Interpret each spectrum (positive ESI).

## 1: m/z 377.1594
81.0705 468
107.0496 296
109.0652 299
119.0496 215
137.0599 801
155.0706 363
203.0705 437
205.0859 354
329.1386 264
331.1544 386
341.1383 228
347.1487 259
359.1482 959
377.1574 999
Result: Unknown. Elutes at 436 s.

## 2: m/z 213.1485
75.0448 163 C3H7O2+ (loss of C9H14O)
93.0704 427 C7H9+ (loss of C5H12O3)
105.0703 211 C8H9+ (loss of C4H12O3)
111.0808 433 C7H11O+ (loss of C5H10O2)
119.0858 452 C9H11+ (loss of C3H10O3)
121.0651 134
121.1015 999 C9H13+ (loss of C3H8O3)
123.0807 391 C8H11O+ (loss of C4H10O2)
139.0754 694 C8H11O2+ (loss of C4H10O)
139.1118 206 C9H15O+ (loss of C3H6O2)
149.1325 205 C11H17+ (loss of CH2O2 + H2O)
159.1169 217 C12H15+ (loss of 3 H2O)
177.1275 476 C12H17O+ (loss of 2 H2O)
195.1381 794 C12H19O2+ (loss of H2O)
Result: The ion is C12H21O3+. Elutes at 436 s.

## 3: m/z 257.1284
164.0789 106
184.1124 70 C13H14N+ (loss of C2H3NO2)
197.0834 69 C13H11NO+•
200.0940 93 C12H12N2O+•
201.1392 75 C13H17N2+ (loss of C2O2)
212.1073 173 C14H14NO+ (loss of CH3NO)
228.0887 374
229.0981 334 C13H13N2O2+ (loss of C2H4)
229.1336 542 C14H17N2O+ (loss of CO)
239.1192 63 C15H15N2O+ (loss of H2O)
240.1019 72 C15H14NO2+ (loss of NH3)
241.0975 83 C14H13N2O2+ (loss of CH4)
242.1051 596 C14H14N2O2+•
257.1290 999 C15H17N2O2+ precursor
Result: The ion is C15H17N2O2+. Elutes at 438 s.

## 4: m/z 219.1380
75.0448 110 C3H7O2+ (loss of C11H12)
89.0239 120
103.0759 681 C5H11O2+ (loss of C9H8)
117.0550 522
131.0858 159 C10H11+ (loss of C4H8O2)
133.1014 362 C10H13+ (loss of C4H6O2)
157.1014 116 C12H13+ (loss of C2H6O2)
159.0443 500
159.1169 376 C12H15+ (loss of C2H4O2)
173.1327 184 C13H17+ (loss of CH2O2)
176.1196 130 C12H16O+•
177.1275 691 C12H17O+ (loss of C2H2O)
201.1275 223 C14H17O+ (loss of H2O)
219.1381 999 C14H19O2+ precursor
Result: The ion is C14H19O2+. Elutes at 439 s.

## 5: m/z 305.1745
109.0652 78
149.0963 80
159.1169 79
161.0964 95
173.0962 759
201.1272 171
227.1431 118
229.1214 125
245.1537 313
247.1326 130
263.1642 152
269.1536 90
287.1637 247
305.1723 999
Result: No annotation. Elutes at 440 s.

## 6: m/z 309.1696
123.0805 217 C8H11O+ (loss of C9H14O4)
158.1261 235
189.0914 282 C12H13O2+ (loss of C5H12O3)
193.0859 375 C11H13O3+ (loss of C6H12O2)
217.0860 322
217.1221 253 C14H17O2+ (loss of C3H8O3)
231.1019 389 C14H15O3+ (loss of C3H10O2)
231.1377 220 C15H19O2+ (loss of C2H6O3)
249.1114 224
277.1439 592 C16H21O4+ (loss of CH4O)
291.1229 259
291.1594 226 C17H23O4+ (loss of H2O)
292.2210 221
309.1688 999 C17H25O5+ precursor
Result: The ion is C17H25O5+. Elutes at 440 s.

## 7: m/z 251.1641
131.0857 151 C10H11+ (loss of C5H12O3)
133.1014 130 C10H13+ (loss of C5H10O3)
145.1012 155 C11H13+ (loss of C4H10O3)
149.0963 87 C10H13O+ (loss of C5H10O2)
159.1171 112 C12H15+ (loss of C3H8O3)
173.1326 464 C13H17+ (loss of C2H6O3)
177.0913 95 C11H13O2+ (loss of C4H10O)
177.1275 239 C12H17O+ (loss of C3H6O2)
191.1067 184 C12H15O2+ (loss of C3H8O)
191.1430 139 C13H19O+ (loss of C2H4O2)
219.1049 129
219.1380 999 C14H19O2+ (loss of CH4O)
233.1532 130 C15H21O2+ (loss of H2O)
251.1639 457 C15H23O3+ precursor
Result: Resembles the [M+H]+ spectrum of Methyl jasmonate (CCC=CCC1C(=O)CCC1CC(=O)OC, m/z 225.1485); the precursor differs by +C2H2. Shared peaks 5, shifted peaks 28. Ion C15H23O3+, neutral C15H22O3. Reads as C2H2 more (two carbons and a double bond). The scaffold is a hypothesis. Elutes at 441 s.

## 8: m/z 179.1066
91.0548 45 C7H7+ (loss of C4H8O2)
93.0705 36 C7H9+ (loss of C4H6O2)
95.0861 30 C7H11+ (loss of C4H4O2)
105.0704 90 C8H9+ (loss of C3H6O2)
107.0860 60 C8H11+ (loss of C3H4O2)
119.0859 65 C9H11+ (loss of C2H4O2)
123.0443 38 C7H7O2+ (loss of C4H8)
133.1014 370 C10H13+ (loss of CH2O2)
137.0599 47 C8H9O2+ (loss of C3H6)
137.0961 30 C9H13O+ (loss of C2H2O)
151.0755 73 C9H11O2+ (loss of C2H4)
151.1119 64 C10H15O+ (loss of CO)
161.0962 196 C11H13O+ (loss of H2O)
179.1068 999 C11H15O2+ precursor
Result: The ion is C11H15O2+. Elutes at 441 s.

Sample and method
Source given for the study: environmental samples
Acquired on: Q Exactive
Material: seawater dissolved organic matter
Setting: surface seawater, pier
Method: acidic mobile phase
Data set: 2D-DOM I
MassIVE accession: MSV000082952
